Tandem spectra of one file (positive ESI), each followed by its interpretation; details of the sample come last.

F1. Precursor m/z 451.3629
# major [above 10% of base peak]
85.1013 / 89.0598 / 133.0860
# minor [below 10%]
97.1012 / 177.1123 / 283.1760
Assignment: Ion formula C24H51O7+; adduct and structure open. Class: Organooxygen compounds. Confidence 1.00. tR 671 s.
Peaks:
  85.1013: C6H13+

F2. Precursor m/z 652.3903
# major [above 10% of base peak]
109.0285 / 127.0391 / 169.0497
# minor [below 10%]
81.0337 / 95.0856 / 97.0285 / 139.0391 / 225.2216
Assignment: C31H58NO13+; most likely C31H54O13 as [M+NH4]+. No structure assigned. Class: Saccharolipids. Confidence 0.97. tR 672 s.
Structure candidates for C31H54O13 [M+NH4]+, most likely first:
  CCCCCCCCCCCCCCC(=O)OC1C(OC(C)=O)C(COC(C)=O)OC(OCC(O)C(O)CO)C1OC(C)=O, p=0.09
  CCCCCCCCCCCCCC(=O)OC1C(OC(C)=O)C(COC(C)=O)OC(OCC(O)C(O)CO)C1OC(=O)CC (in silico), p=0.04
  other, p=0.87
Peaks:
  81.0337: C5H5O+
  95.0856: C7H11+
  97.0285: C5H5O2+
  109.0285: C6H5O2+
  127.0391: C6H7O3+
  139.0391: C7H7O3+
  169.0497: C8H9O4+
  225.2216: C15H29O+

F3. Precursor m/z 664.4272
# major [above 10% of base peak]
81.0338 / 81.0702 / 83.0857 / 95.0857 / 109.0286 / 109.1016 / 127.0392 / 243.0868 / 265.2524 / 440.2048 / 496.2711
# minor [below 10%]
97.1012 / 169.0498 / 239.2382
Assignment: C33H62NO12+; most likely C33H58O12 as [M+NH4]+. No structure assigned. Confidence 0.97. tR 681 s.
Peaks:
  81.0338: C5H5O+
  81.0702: C6H9+
  83.0857: C6H11+
  95.0857: C7H11+
  97.1012: C7H13+
  109.0286: C6H5O2+
  109.1016: C8H13+
  127.0392: C6H7O3+
  169.0498: C8H9O4+
  239.2382: C16H31O+
  243.0868: C11H15O6+
  265.2524: C18H33O+

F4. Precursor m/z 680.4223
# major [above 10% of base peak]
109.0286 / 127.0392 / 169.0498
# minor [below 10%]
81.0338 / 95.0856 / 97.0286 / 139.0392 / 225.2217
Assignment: C33H62NO13+; most likely C33H58O13 as [M+NH4]+. No structure assigned. Class: Saccharolipids. Confidence 0.97. tR 684 s.
Structure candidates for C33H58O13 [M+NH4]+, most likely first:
  CCCCCCCCCCCC(=O)OC1C(OCC(O)C(O)CO)OC(COC(C)=O)C(OC(C)=O)C1OC(=O)CCCCCC (in silico), p=0.13
  Ustilipid E1, CCCCCCCCCCCCCCCC(=O)OC1C(OC(C)=O)C(COC(C)=O)OC(OCC(O)C(O)CO)C1OC(=O)CC, p=0.03
  other, p=0.84
Peaks:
  81.0338: C5H5O+
  95.0856: C7H11+
  97.0286: C5H5O2+
  109.0286: C6H5O2+
  127.0392: C6H7O3+
  139.0392: C7H7O3+
  169.0498: C8H9O4+
  225.2217: C15H29O+

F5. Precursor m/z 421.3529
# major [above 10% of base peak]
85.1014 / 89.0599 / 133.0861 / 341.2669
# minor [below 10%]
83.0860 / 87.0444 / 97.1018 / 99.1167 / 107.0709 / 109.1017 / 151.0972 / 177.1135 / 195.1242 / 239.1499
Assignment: Ion formula C23H49O6+; adduct and structure open. Confidence 1.00. tR 687 s.
Peaks:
  85.1014: C6H13+
  97.1018: C7H13+
  107.0709: C4H11O3+
  239.1499: C10H23O6+

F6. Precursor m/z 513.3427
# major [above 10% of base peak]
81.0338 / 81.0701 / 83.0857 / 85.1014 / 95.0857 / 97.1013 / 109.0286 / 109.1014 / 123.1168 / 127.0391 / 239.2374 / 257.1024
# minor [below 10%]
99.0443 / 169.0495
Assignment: Ion formula C28H49O8+; adduct and structure open. Confidence 0.94. tR 689 s.
Peaks:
  81.0338: C5H5O+
  81.0701: C6H9+
  83.0857: C6H11+
  85.1014: C6H13+
  95.0857: C7H11+
  97.1013: C7H13+
  99.0443: C5H7O2+
  109.0286: C6H5O2+
  109.1014: C8H13+
  123.1168: C9H15+
  127.0391: C6H7O3+
  169.0495: C8H9O4+
  239.2374: C16H31O+
  257.1024: C12H17O6+

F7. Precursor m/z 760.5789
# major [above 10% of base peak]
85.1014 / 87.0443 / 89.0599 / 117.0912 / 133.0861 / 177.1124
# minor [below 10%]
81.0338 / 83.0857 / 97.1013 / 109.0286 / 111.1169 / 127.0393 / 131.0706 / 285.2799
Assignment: C38H82NO13+; most likely C38H78O13 as [M+NH4]+. No structure assigned. Class: Organooxygen compounds. Confidence 0.96. tR 694 s.
Structure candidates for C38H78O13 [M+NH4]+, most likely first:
  CCCCCCCCCCCCCCOCCOCCOCCOCCOCCOCCOCCOCCOCCOCCOCCOCCO, p=0.30
  other, p=0.70
Peaks:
  81.0338: C5H5O+
  83.0857: C6H11+
  85.1014: C6H13+
  87.0443: C4H7O2+
  89.0599: C4H9O2+
  97.1013: C7H13+
  109.0286: C6H5O2+
  111.1169: C8H15+
  117.0912: C6H13O2+
  127.0393: C6H7O3+
  133.0861: C6H13O3+
  177.1124: C8H17O4+
  285.2799: C18H37O2+

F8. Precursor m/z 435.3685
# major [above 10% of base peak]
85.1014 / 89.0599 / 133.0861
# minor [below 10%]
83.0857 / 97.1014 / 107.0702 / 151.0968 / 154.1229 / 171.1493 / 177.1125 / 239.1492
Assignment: Ion formula C24H51O6+; adduct and structure open. Class: Organooxygen compounds. Confidence 1.00. tR 701 s.
Peaks:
  85.1014: C6H13+
  97.1014: C7H13+
  107.0702: C4H11O3+
  239.1492: C10H23O6+

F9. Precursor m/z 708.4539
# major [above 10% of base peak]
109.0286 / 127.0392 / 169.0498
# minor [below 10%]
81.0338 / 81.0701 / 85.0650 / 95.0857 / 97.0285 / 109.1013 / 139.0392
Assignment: C35H66NO13+; most likely C35H62O13 as [M+NH4]+. No structure assigned. Class: Saccharolipids. Confidence 0.95. tR 704 s.
Structure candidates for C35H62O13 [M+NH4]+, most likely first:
  CCCCCCCCCCCC(=O)OC1C(OCC(O)C(O)CO)OC(COC(C)=O)C(OC(C)=O)C1OC(=O)CCCCCCCC (in silico), p=0.17
  other, p=0.83
Peaks:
  81.0338: C5H5O+
  85.0650: C5H9O+
  95.0857: C7H11+
  97.0285: C5H5O2+
  109.0286: C6H5O2+
  127.0392: C6H7O3+
  139.0392: C7H7O3+
  169.0498: C8H9O4+

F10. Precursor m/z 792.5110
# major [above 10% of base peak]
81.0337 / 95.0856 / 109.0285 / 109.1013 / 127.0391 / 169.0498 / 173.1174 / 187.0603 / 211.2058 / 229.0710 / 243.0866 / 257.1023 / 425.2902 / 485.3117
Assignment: C40H74NO14+; most likely C40H70O14 as [M+NH4]+. No structure assigned. Class: Saccharolipids. Confidence 0.94. tR 708 s.
Peaks:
  81.0337: C5H5O+
  95.0856: C7H11+
  109.0285: C6H5O2+
  109.1013: C8H13+
  127.0391: C6H7O3+
  169.0498: C8H9O4+
  173.1174: C9H17O3+
  187.0603: C8H11O5+
  211.2058: C14H27O+
  229.0710: C10H13O6+
  243.0866: C11H15O6+
  257.1023: C12H17O6+
  425.2902: C24H41O6+
  485.3117: C26H45O8+

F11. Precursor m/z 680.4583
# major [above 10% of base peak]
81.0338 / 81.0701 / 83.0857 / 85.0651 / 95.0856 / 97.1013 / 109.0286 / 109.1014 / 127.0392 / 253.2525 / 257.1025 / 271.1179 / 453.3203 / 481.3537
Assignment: C34H66NO12+; most likely C34H62O12 as [M+NH4]+. No structure assigned. Class: Saccharolipids. Confidence 0.98. tR 710 s.
Structure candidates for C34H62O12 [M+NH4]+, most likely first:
  CCCCCCCCCCCCCCCCCC(=O)OC1C(O)C(COC(C)=O)OC(OCC(O)C(O)CO)C1OC(=O)C(C)C (in silico), p=0.07
  CCCCCCCCCCCCCCCCCC(=O)OC1C(OC(C)=O)C(CO)OC(OCC(O)C(O)CO)C1OC(=O)C(C)C (in silico), p=0.03
  other, p=0.90
Peaks:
  81.0338: C5H5O+
  81.0701: C6H9+
  83.0857: C6H11+
  85.0651: C5H9O+
  95.0856: C7H11+
  97.1013: C7H13+
  109.0286: C6H5O2+
  109.1014: C8H13+
  127.0392: C6H7O3+
  253.2525: C17H33O+
  257.1025: C12H17O6+
  271.1179: C13H19O6+

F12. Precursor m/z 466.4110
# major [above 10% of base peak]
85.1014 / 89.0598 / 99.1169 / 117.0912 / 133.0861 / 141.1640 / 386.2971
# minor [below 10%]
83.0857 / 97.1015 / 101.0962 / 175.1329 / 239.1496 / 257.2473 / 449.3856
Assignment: C25H56NO6+; most likely C25H52O6 as [M+NH4]+. No structure assigned. Confidence 0.97. tR 711 s.
Structure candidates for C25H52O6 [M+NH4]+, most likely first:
  CCCCCCCCCCOCC(C)OCC(C)OCC(C)OCC(C)OCC(C)O (in silico), p=0.19
  CCCCCCCCCCOC(C)COC(C)COC(C)COC(C)COC(C)CO, p=0.04
  other, p=0.77
Peaks:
  83.0857: C6H11+
  85.1014: C6H13+
  97.1015: C7H13+
  99.1169: C7H15+
  101.0962: C6H13O+
  117.0912: C6H13O2+
  141.1640: C10H21+
  175.1329: C9H19O3+
  239.1496: C10H23O6+

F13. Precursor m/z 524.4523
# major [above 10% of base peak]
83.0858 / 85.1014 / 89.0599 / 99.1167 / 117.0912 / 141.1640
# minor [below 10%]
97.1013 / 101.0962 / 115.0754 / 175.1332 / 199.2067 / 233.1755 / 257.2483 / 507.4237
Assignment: C28H62NO7+; most likely C28H58O7 as [M+NH4]+. No structure assigned. Class: Organooxygen compounds. Confidence 0.98. tR 725 s.
Structure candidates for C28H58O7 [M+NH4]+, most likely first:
  CCCCCCCCCCOCC(C)OCC(C)OCC(C)OCC(C)OCC(C)OCC(C)O (in silico), p=0.22
  other, p=0.78
Peaks:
  83.0858: C6H11+
  85.1014: C6H13+
  97.1013: C7H13+
  99.1167: C7H15+
  101.0962: C6H13O+
  115.0754: C6H11O2+
  117.0912: C6H13O2+
  141.1640: C10H21+
  175.1332: C9H19O3+
  199.2067: C13H27O+
  233.1755: C12H25O4+
  257.2483: C16H33O2+

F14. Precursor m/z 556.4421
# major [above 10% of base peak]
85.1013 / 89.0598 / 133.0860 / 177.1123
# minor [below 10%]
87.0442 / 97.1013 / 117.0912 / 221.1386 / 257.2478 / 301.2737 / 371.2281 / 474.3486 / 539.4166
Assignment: Ion formula C28H62NO9+; adduct and structure open. Class: Organooxygen compounds. Confidence 1.00. tR 741 s.
Peaks:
  85.1013: C6H13+
  87.0442: C4H7O2+
  89.0598: C4H9O2+
  117.0912: C6H13O2+
  133.0860: C6H13O3+
  177.1123: C8H17O4+
  257.2478: C16H33O2+
  539.4166: C28H59O9+ (loss of NH3)

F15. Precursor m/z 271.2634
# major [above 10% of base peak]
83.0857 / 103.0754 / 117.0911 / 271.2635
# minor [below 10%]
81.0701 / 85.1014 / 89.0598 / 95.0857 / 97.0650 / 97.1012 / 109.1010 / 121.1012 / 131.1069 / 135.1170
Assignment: C17H35O2+; most likely C17H34O2 as [M+H]+. No structure assigned. Confidence 1.00. tR 759 s.
Peaks:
  81.0701: C6H9+
  83.0857: C6H11+
  85.1014: C6H13+
  95.0857: C7H11+
  97.0650: C6H9O+
  97.1012: C7H13+
  103.0754: C5H11O2+
  109.1010: C8H13+
  117.0911: C6H13O2+
  121.1012: C9H13+
  131.1069: C7H15O2+
  135.1170: C10H15+
  271.2635: precursor

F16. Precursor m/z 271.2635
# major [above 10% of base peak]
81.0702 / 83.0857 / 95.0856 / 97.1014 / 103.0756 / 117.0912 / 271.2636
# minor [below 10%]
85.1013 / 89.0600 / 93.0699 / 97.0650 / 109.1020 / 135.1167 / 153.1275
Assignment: C17H35O2+; most likely C17H34O2 as [M+H]+. No structure assigned. Confidence 0.98. tR 844 s.
Peaks:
  81.0702: C6H9+
  83.0857: C6H11+
  85.1013: C6H13+
  93.0699: C7H9+
  95.0856: C7H11+
  97.0650: C6H9O+
  97.1014: C7H13+
  103.0756: C5H11O2+
  109.1020: C8H13+
  117.0912: C6H13O2+
  135.1167: C10H15+
  271.2636: precursor

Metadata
Source given for the study: environmental samples
Acquired on: Q Exactive
This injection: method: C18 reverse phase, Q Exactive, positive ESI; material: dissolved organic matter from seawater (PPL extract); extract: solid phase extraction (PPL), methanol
Dataset: Lab ETNP 2017 and 2018
MassIVE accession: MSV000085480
